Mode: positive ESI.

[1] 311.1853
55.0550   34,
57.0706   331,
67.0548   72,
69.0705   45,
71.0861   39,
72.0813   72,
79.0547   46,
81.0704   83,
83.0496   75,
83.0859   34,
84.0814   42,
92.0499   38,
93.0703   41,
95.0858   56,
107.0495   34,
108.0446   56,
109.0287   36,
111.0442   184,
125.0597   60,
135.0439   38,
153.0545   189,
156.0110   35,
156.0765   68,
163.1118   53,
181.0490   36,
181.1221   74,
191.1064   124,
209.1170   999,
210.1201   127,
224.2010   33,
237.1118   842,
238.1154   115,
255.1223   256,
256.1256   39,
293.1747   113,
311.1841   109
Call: Composition C17H27O5+; not identified further. (p = 0.99). Retention time: 168 s.
Assigned peaks: 57.0706 C4H9+; 67.0548 C5H7+; 69.0705 C5H9+; 79.0547 C6H7+; 81.0704 C6H9+; 83.0496 C5H7O+; 93.0703 C7H9+; 95.0858 C7H11+; 111.0442 C6H7O2+; 125.0597 C7H9O2+ (loss of C10H18O3); 153.0545 C8H9O3+ (loss of C9H18O2); 163.1118 C11H15O+ (loss of C6H12O4); 181.1221 C11H17O2+ (loss of C6H10O3); 191.1064 C12H15O2+ (loss of C5H12O3); 209.1170 C12H17O3+ (loss of C5H10O2); 237.1118 C13H17O4+ (loss of C4H10O); 255.1223 C13H19O5+ (loss of C4H8); 293.1747 C17H25O4+ (loss of H2O); 311.1841 C17H27O5+ precursor

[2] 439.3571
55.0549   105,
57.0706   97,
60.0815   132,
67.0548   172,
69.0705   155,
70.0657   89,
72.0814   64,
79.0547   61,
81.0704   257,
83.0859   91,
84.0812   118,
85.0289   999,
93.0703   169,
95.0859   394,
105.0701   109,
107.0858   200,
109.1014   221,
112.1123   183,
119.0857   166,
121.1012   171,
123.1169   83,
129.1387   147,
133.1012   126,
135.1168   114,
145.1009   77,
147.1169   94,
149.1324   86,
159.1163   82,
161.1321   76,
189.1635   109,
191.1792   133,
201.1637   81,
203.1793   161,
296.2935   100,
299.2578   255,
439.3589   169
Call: The ion is best explained as C30H47O2+. Retention time: 170 s.
Assigned peaks: 55.0549 C4H7+; 57.0706 C4H9+; 67.0548 C5H7+; 69.0705 C5H9+; 79.0547 C6H7+; 81.0704 C6H9+; 83.0859 C6H11+; 85.0289 C4H5O2+; 93.0703 C7H9+; 95.0859 C7H11+; 105.0701 C8H9+; 107.0858 C8H11+; 109.1014 C8H13+; 119.0857 C9H11+; 121.1012 C9H13+; 123.1169 C9H15+; 133.1012 C10H13+; 135.1168 C10H15+; 145.1009 C11H13+; 147.1169 C11H15+; 149.1324 C11H17+; 159.1163 C12H15+; 161.1321 C12H17+; 189.1635 C14H21+; 191.1792 C14H23+; 201.1637 C15H21+; 203.1793 C15H23+; 439.3589 C30H47O2+ precursor

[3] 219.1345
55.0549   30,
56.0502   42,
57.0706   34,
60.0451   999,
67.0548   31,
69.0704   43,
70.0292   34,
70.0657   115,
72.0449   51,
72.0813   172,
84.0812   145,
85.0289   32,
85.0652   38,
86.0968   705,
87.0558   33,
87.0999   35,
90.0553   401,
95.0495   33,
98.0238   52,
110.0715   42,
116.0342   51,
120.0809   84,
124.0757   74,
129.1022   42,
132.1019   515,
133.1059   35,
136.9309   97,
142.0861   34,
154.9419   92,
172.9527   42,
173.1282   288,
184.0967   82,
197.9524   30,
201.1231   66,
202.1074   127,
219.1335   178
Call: [M+H]+ of C9H18N2O4. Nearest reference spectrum Serylleucine, CC(C)CC(NC(=O)C(N)CO)C(=O)O; the fit is partial, so an isomer is as likely. The isomer Ser-Ile (CCC(C)C(NC(=O)C(N)CO)C(=O)O) fits about as well. Belongs to Carboxylic acids and derivatives. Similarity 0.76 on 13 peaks. Retention time: 46 s.
Assigned peaks: 60.0451 C2H6NO+ (loss of C7H13NO3); 70.0292 C3H4NO+ (loss of C6H15NO3); 70.0657 C4H8N+ (loss of C5H11NO4); 72.0813 C4H10N+ (loss of C5H9NO4); 86.0968 C5H12N+ (loss of C4H7NO4); 87.0558 C3H7N2O+ (loss of C6H12O3); 90.0553 C3H8NO2+ (loss of C6H11NO2); 132.1019 C6H14NO2+ (loss of C3H5NO2); 173.1282 C8H17N2O2+ (loss of CH2O2); 184.0967 C9H14NO3+ (loss of H2O + NH3); 201.1231 C9H17N2O3+ (loss of H2O); 202.1074 C9H16NO4+ (loss of NH3); 219.1335 C9H19N2O4+ precursor

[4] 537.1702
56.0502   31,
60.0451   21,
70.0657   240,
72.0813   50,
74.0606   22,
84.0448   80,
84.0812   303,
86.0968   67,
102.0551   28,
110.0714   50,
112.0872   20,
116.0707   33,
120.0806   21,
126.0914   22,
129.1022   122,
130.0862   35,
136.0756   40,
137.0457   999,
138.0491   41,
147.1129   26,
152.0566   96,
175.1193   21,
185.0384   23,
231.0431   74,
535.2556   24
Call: Composition C20H25N8O10+; not identified further. Class: Purine nucleosides. (p = 0.94). Retention time: 28 s.
Possible structures for C10H12N4O5 [2M+H]+ (probability): Inosine, O=c1nc[nH]c2c1ncn2C1OC(CO)C(O)C1O 0.30; not listed 0.70
Assigned peaks: 70.0657 C4H8N+; 72.0813 C4H10N+; 84.0448 C4H6NO+; 84.0812 C5H10N+; 86.0968 C5H12N+; 110.0714 C5H8N3+; 129.1022 C6H13N2O+

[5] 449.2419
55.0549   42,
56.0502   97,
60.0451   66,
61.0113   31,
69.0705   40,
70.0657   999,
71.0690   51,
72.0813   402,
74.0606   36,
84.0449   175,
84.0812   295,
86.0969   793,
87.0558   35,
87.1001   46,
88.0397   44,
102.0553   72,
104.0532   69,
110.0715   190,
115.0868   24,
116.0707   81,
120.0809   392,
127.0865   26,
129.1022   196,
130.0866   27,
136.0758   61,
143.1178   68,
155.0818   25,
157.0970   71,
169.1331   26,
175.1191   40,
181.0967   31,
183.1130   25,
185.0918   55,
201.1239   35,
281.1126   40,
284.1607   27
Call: C22H33N4O6+; most likely C22H32N4O6 as [M+H]+. No structure assigned. (p = 0.93). Retention time: 139 s.
Assigned peaks: 55.0549 C4H7+; 56.0502 C3H6N+; 60.0451 C2H6NO+; 69.0705 C5H9+; 70.0657 C4H8N+; 72.0813 C4H10N+; 84.0449 C4H6NO+; 84.0812 C5H10N+; 86.0969 C5H12N+; 88.0397 C3H6NO2+; 102.0553 C4H8NO2+; 110.0715 C5H8N3+; 116.0707 C5H10NO2+; 120.0809 C8H10N+; 129.1022 C6H13N2O+; 136.0758 C8H10NO+; 143.1178 C7H15N2O+; 157.0970 C7H13N2O2+; 185.0918 C8H13N2O3+

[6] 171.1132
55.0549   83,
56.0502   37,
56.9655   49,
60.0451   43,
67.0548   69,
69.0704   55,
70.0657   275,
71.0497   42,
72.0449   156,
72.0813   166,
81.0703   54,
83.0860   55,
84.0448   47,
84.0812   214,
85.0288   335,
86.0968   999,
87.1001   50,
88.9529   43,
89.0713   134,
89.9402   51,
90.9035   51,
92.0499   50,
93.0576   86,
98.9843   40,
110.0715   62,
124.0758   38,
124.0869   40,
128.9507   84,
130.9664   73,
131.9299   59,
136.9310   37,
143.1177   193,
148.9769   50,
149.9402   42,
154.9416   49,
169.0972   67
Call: Composition C8H15N2O2+; not identified further. (p = 1.00). Retention time: 45 s.
Possible structures (probability): Gly-Ile, CCC(C)C(NC(=O)CN)C(=O)O as [M+H-H2O]+ 0.12; 3-(2-methylpropyl)piperazine-2,5-dione, CC(C)CC1NC(=O)CNC1=O as [M+H]+ 0.08; 2-methyl-5-propan-2-yl-2,5-dihydropyrazine-3,6-diol, CC1N=C(O)C(C(C)C)N=C1O as [M+H]+ 0.04; CCC(C)C1NC(=O)CNC1=O as [M+H]+ 0.04; not listed 0.72
Assigned peaks: 55.0549 C4H7+ (loss of C4H8N2O2); 60.0451 C2H6NO+ (loss of C6H9NO); 67.0548 C5H7+ (loss of C3H8N2O2); 69.0704 C5H9+ (loss of C3H6N2O2); 70.0657 C4H8N+ (loss of C4H7NO2); 71.0497 C4H7O+ (loss of C4H8N2O); 72.0449 C3H6NO+ (loss of C5H9NO); 72.0813 C4H10N+ (loss of C4H5NO2); 81.0703 C6H9+ (loss of C2H6N2O2); 83.0860 C6H11+ (loss of C2H4N2O2); 84.0448 C4H6NO+ (loss of C4H9NO); 84.0812 C5H10N+ (loss of C3H5NO2); 85.0288 C4H5O2+ (loss of C4H10N2); 86.0968 C5H12N+ (loss of C3H3NO2); 89.0713 C3H9N2O+ (loss of C5H6O); 92.0499 C6H6N+ (loss of C2H9NO2); 143.1177 C7H15N2O+ (loss of CO)

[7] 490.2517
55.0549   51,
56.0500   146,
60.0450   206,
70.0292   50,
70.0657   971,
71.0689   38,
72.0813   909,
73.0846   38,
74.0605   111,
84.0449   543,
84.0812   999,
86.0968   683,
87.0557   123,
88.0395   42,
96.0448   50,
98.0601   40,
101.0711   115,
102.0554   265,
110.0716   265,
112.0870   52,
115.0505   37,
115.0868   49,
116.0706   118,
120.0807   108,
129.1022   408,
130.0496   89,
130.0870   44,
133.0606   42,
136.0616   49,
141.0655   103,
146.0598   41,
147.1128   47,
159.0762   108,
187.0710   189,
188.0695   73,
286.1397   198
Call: C20H36N5O9+; most likely C20H35N5O9 as [M+H]+. No structure assigned. (p = 0.91). Retention time: 74 s.
Assigned peaks: 55.0549 C4H7+; 56.0500 C3H6N+; 60.0450 C2H6NO+; 70.0292 C3H4NO+; 70.0657 C4H8N+; 72.0813 C4H10N+; 74.0605 C3H8NO+; 84.0449 C4H6NO+; 84.0812 C5H10N+; 86.0968 C5H12N+; 87.0557 C3H7N2O+; 88.0395 C3H6NO2+; 96.0448 C5H6NO+; 101.0711 C4H9N2O+; 102.0554 C4H8NO2+; 110.0716 C5H8N3+; 112.0870 C5H10N3+; 115.0868 C5H11N2O+; 116.0706 C5H10NO2+; 120.0807 C8H10N+; 129.1022 C6H13N2O+; 130.0496 C5H8NO3+; 130.0870 C6H12NO2+; 133.0606 C4H9N2O3+; 141.0655 C6H9N2O2+; 146.0598 C9H8NO+; 147.1128 C6H15N2O2+; 159.0762 C6H11N2O3+; 187.0710 C7H11N2O4+; 286.1397 C12H20N3O5+

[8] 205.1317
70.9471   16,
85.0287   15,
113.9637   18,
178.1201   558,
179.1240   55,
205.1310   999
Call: Composition C10H18N2NaO+; not identified further. (p = 0.94). Retention time: 152 s.
Assigned peaks: 178.1201 C9H17NNaO+ (loss of HCN); 205.1310 C10H18N2NaO+ precursor

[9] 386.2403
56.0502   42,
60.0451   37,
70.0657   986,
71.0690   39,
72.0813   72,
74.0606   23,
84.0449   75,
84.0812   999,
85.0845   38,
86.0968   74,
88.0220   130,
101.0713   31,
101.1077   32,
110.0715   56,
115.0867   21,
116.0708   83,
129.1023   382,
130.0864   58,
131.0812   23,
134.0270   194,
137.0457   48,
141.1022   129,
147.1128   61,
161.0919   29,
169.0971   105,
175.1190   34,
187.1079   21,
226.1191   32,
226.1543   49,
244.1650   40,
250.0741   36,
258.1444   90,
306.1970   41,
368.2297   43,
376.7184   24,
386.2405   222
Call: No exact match. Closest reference: alanylprolyllysine, CC(N)C(=O)N1CCCC1C(=O)NC(CCCCN)C(=O)O ([M+H]+ 315.2027), shifted by +71.0371 (+C3H5NO). (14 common, 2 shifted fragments) So [M+H]+ of C17H31N5O5. The link is tentative. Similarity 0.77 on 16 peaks. Retention time: 25 s.
Assigned peaks: 70.0657 C4H8N+; 84.0812 C5H10N+; 101.1077 C5H13N2+; 116.0708 C5H10NO2+; 129.1023 C6H13N2O+; 130.0864 C6H12NO2+; 141.1022 C7H13N2O+; 147.1128 C6H15N2O2+; 169.0971 C8H13N2O2+; 187.1079 C8H15N2O3+ (loss of C9H17N3O2); 226.1543 C11H20N3O2+ (loss of C6H12N2O3); 244.1650 C11H22N3O3+ (loss of C6H10N2O2); 258.1444 C11H20N3O4+ (loss of C6H12N2O); 368.2297 C17H30N5O4+ (loss of H2O); 386.2405 C17H32N5O5+ precursor

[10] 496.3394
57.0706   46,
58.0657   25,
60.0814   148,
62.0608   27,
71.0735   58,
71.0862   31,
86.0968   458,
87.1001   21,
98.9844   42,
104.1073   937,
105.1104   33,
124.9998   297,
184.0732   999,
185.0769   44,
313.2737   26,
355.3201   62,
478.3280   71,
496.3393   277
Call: Composition C24H51NO7P+; not identified further. Class: Glycerophospholipids. (p = 1.00). Retention time: 185 s.
Assigned peaks: 57.0706 C4H9+; 60.0814 C3H10N+; 86.0968 C5H12N+; 98.9844 H4O4P+; 104.1073 C5H14NO+; 124.9998 C2H6O4P+; 184.0732 C5H15NO4P+; 355.3201 C22H43O3+ (loss of C2H8NO4P); 478.3280 C24H49NO6P+ (loss of H2O); 496.3393 C24H51NO7P+ precursor

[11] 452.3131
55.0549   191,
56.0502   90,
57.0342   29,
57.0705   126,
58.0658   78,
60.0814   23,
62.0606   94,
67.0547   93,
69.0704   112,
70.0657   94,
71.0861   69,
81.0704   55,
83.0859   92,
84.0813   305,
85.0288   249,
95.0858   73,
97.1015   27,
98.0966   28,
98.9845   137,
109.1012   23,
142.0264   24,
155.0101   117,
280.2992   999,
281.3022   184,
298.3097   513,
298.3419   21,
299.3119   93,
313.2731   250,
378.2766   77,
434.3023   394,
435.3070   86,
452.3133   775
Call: [M+H]+ of LPE O-17:1, C22H46NO6P. (p = 0.94). Retention time: 181 s.
Assigned peaks: 55.0549 C4H7+; 56.0502 C3H6N+; 57.0705 C4H9+; 58.0658 C3H8N+; 62.0606 C2H8NO+; 67.0547 C5H7+; 69.0704 C5H9+; 70.0657 C4H8N+; 71.0861 C5H11+; 81.0704 C6H9+; 83.0859 C6H11+; 84.0813 C5H10N+; 85.0288 C4H5O2+; 95.0858 C7H11+; 98.9845 H4O4P+; 155.0101 C3H8O5P+; 280.2992 C19H38N+ (loss of C3H9O6P); 298.3097 C19H40NO+ (loss of C3H7O5P); 313.2731 C19H37O3+ (loss of C3H10NO3P); 378.2766 C19H41NO4P+ (loss of C3H6O2); 434.3023 C22H45NO5P+ (loss of H2O); 452.3133 C22H47NO6P+ precursor

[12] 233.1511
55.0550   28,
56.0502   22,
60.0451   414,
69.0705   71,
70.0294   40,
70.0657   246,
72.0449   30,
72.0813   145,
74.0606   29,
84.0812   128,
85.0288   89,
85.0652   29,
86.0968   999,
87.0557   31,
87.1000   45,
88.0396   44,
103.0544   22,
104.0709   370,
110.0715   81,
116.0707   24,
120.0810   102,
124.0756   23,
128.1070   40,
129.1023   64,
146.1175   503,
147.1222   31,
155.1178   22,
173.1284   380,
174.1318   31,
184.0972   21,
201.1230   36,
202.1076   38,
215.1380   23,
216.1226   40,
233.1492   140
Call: Level 3: related to the [M+H]+ ion of Ser-Ile, CCC(C)C(NC(=O)C(N)CO)C(=O)O, with +CH2 (+14.0157 Da). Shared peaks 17, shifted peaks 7. Likely C10H20N2O4, observed as [M+H]+. The formula is firmer than the structure. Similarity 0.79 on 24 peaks. Retention time: 130 s.
Assigned peaks: 55.0550 C4H7+ (loss of C6H14N2O4); 56.0502 C3H6N+ (loss of C7H15NO4); 60.0451 C2H6NO+ (loss of C8H15NO3); 69.0705 C5H9+ (loss of C5H12N2O4); 70.0657 C4H8N+ (loss of C6H13NO4); 72.0813 C4H10N+ (loss of C6H11NO4); 74.0606 C3H8NO+ (loss of C7H13NO3); 84.0812 C5H10N+ (loss of C5H11NO4); 86.0968 C5H12N+ (loss of C5H9NO4); 87.0557 C3H7N2O+ (loss of C7H14O3); 88.0396 C3H6NO2+ (loss of C7H15NO2); 116.0707 C5H10NO2+ (loss of C5H11NO2); 128.1070 C7H14NO+ (loss of C3H7NO3); 146.1175 C7H16NO2+ (loss of C3H5NO2); 155.1178 C8H15N2O+ (loss of C2H6O3); 173.1284 C8H17N2O2+ (loss of C2H4O2); 201.1230 C9H17N2O3+ (loss of CH4O); 202.1076 C9H16NO4+ (loss of CH5N); 216.1226 C10H18NO4+ (loss of NH3); 233.1492 C10H21N2O4+ precursor

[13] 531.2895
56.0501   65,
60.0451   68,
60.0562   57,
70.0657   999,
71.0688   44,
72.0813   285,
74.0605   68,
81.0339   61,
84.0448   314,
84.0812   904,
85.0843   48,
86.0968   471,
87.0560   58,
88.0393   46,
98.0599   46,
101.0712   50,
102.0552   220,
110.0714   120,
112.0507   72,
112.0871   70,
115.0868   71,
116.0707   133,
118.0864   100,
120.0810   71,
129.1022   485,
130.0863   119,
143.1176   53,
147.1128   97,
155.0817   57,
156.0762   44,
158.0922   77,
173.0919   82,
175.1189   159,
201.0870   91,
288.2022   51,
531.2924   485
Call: Composition C21H39N8O8+; not identified further. Class: Polypeptides. (p = 0.99). Retention time: 35 s.
Assigned peaks: 56.0501 C3H6N+; 60.0451 C2H6NO+; 70.0657 C4H8N+; 72.0813 C4H10N+; 74.0605 C3H8NO+; 81.0339 C5H5O+; 84.0448 C4H6NO+; 84.0812 C5H10N+; 86.0968 C5H12N+; 87.0560 C3H7N2O+; 88.0393 C3H6NO2+; 98.0599 C5H8NO+; 101.0712 C4H9N2O+; 102.0552 C4H8NO2+; 110.0714 C5H8N3+; 112.0507 C4H6N3O+; 112.0871 C5H10N3+; 115.0868 C5H11N2O+; 116.0707 C5H10NO2+; 118.0864 C5H12NO2+; 120.0810 C8H10N+; 129.1022 C6H13N2O+; 130.0863 C6H12NO2+; 143.1176 C7H15N2O+; 147.1128 C6H15N2O2+; 155.0817 C7H11N2O2+; 156.0762 C6H10N3O2+; 158.0922 C6H12N3O2+; 173.0919 C7H13N2O3+; 175.1189 C6H15N4O2+; 201.0870 C8H13N2O4+; 531.2924 C21H39N8O8+ precursor

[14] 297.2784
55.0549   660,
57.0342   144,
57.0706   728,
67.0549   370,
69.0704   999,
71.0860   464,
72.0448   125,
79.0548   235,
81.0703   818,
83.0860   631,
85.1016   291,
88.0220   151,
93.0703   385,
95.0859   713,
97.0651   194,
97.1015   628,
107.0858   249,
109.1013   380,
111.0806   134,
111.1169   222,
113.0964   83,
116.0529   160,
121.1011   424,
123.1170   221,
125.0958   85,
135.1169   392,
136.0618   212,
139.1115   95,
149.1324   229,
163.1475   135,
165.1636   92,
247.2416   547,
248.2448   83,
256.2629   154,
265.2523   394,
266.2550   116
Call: Composition C19H37O2+; not identified further. Class: Fatty Acyls. May be an in-source fragment. (p = 1.00). Retention time: 199 s.
Assigned peaks: 55.0549 C4H7+; 57.0342 C3H5O+; 57.0706 C4H9+; 67.0549 C5H7+; 69.0704 C5H9+; 71.0860 C5H11+; 79.0548 C6H7+; 81.0703 C6H9+; 83.0860 C6H11+; 85.1016 C6H13+; 93.0703 C7H9+; 95.0859 C7H11+; 97.0651 C6H9O+; 97.1015 C7H13+; 107.0858 C8H11+ (loss of C11H26O2); 109.1013 C8H13+ (loss of C11H24O2); 111.0806 C7H11O+ (loss of C12H26O); 111.1169 C8H15+ (loss of C11H22O2); 113.0964 C7H13O+ (loss of C12H24O); 121.1011 C9H13+ (loss of C10H24O2); 123.1170 C9H15+ (loss of C10H22O2); 125.0958 C8H13O+ (loss of C11H24O); 135.1169 C10H15+ (loss of C9H22O2); 139.1115 C9H15O+ (loss of C10H22O); 149.1324 C11H17+ (loss of C8H20O2); 165.1636 C12H21+ (loss of C7H16O2); 247.2416 C18H31+ (loss of CH6O2); 265.2523 C18H33O+ (loss of CH4O)

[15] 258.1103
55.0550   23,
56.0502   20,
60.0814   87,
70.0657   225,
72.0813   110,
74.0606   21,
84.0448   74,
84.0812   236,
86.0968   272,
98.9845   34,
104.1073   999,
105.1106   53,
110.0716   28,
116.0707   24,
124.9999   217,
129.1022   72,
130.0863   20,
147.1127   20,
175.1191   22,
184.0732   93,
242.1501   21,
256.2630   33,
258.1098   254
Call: Ion C10H21KNO4+; neutral C10H21NO4, RDBE 1; structure open. Retention time: 40 s.
Assigned peaks: 60.0814 C3H10N+ (loss of C7H11KO4); 70.0657 C4H8N+ (loss of C6H13KO4); 72.0813 C4H10N+ (loss of C6H11KO4); 84.0448 C4H6NO+ (loss of C6H15KO3); 84.0812 C5H10N+ (loss of C5H11KO4); 86.0968 C5H12N+ (loss of C5H9KO4); 104.1073 C5H14NO+ (loss of C5H7KO3); 124.9999 C4H6KO2+ (loss of C6H15NO2); 184.0732 C7H15KNO2+ (loss of C3H6O2); 258.1098 C10H21KNO4+ precursor

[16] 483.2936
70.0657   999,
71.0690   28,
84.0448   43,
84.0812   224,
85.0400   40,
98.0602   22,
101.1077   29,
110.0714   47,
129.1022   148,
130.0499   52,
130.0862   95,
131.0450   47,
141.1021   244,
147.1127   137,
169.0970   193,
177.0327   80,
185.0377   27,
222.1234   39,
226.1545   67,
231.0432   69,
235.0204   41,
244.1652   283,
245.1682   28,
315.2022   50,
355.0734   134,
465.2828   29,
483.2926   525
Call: C22H39N6O6+; most likely C22H38N6O6 as [M+H]+. No structure assigned. Class: Polypeptides. (p = 0.99). Retention time: 24 s.
Possible structures for C22H38N6O6 [M+H]+ (probability): CC(N)C(=O)N1CCCC1C(=O)NC(C)C(=O)N1CCCC1C(=O)NC(CCCCN)C(=O)O (in silico) 0.22; not listed 0.78
Assigned peaks: 70.0657 C4H8N+; 84.0448 C4H6NO+; 84.0812 C5H10N+; 85.0400 C3H5N2O+; 110.0714 C5H8N3+; 129.1022 C6H13N2O+; 130.0499 C5H8NO3+; 130.0862 C6H12NO2+; 131.0450 C4H7N2O3+; 141.1021 C7H13N2O+; 147.1127 C6H15N2O2+; 169.0970 C8H13N2O2+; 244.1652 C11H22N3O3+; 315.2022 C14H27N4O4+ (loss of C8H12N2O2); 483.2926 C22H39N6O6+ precursor

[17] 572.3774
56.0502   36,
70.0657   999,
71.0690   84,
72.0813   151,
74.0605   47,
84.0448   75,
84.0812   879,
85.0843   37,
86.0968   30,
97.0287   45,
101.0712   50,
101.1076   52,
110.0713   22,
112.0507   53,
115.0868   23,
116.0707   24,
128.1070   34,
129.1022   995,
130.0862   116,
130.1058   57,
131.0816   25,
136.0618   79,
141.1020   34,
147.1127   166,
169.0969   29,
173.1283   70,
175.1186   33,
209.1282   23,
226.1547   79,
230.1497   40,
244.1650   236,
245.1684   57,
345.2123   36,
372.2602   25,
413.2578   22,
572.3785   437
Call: C26H50N7O7+; most likely C26H49N7O7 as [M+H]+. No structure assigned. Class: Polypeptides. (p = 0.98). Retention time: 24 s.
Possible structures for C26H49N7O7 [M+H]+ (probability): CC(C)C(N)C(=O)NC(C(=O)NC(CCCCN)C(=O)N1CCCC1C(=O)NC(CCCCN)C(=O)O)C(C)O (in silico) 0.13; not listed 0.87
Assigned peaks: 70.0657 C4H8N+; 72.0813 C4H10N+; 74.0605 C3H8NO+; 84.0448 C4H6NO+; 84.0812 C5H10N+; 97.0287 C5H5O2+; 101.0712 C4H9N2O+; 101.1076 C5H13N2+; 112.0507 C4H6N3O+; 129.1022 C6H13N2O+; 130.0862 C6H12NO2+; 136.0618 C5H6N5+; 147.1127 C6H15N2O2+; 173.1283 C8H17N2O2+; 226.1547 C11H20N3O2+; 572.3785 C26H50N7O7+ precursor

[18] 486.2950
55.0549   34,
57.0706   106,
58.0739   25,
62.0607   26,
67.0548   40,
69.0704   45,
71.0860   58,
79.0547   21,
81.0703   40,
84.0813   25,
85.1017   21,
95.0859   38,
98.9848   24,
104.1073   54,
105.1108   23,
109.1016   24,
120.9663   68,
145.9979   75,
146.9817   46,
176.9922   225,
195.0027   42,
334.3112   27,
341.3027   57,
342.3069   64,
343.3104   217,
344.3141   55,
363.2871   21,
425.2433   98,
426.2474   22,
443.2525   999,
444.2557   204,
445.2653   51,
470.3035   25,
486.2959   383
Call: Composition C23H46NNaO6P+; not identified further. (p = 0.95). Retention time: 180 s.
Assigned peaks: 57.0706 C4H9+; 67.0548 C5H7+; 69.0704 C5H9+; 71.0860 C5H11+; 104.1073 C5H14NO+; 145.9979 C2H6NNaO3P+; 146.9817 C2H5NaO4P+; 176.9922 C3H7NaO5P+; 195.0027 C3H9NaO6P+; 425.2433 C21H39NaO5P+ (loss of C2H7NO); 443.2525 C21H41NaO6P+ (loss of C2H5N); 486.2959 C23H46NNaO6P+ precursor

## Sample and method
Source: Mus musculus
Mass spectrometer: Q Exactive Plus
Preparation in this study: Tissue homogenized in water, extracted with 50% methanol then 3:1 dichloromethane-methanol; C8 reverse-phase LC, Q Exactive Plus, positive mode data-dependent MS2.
Treatment: vehicle
Health: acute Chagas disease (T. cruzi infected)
Time: 10 days of treatment
Intestine segment position: B
Material: large intestine tissue
Dataset: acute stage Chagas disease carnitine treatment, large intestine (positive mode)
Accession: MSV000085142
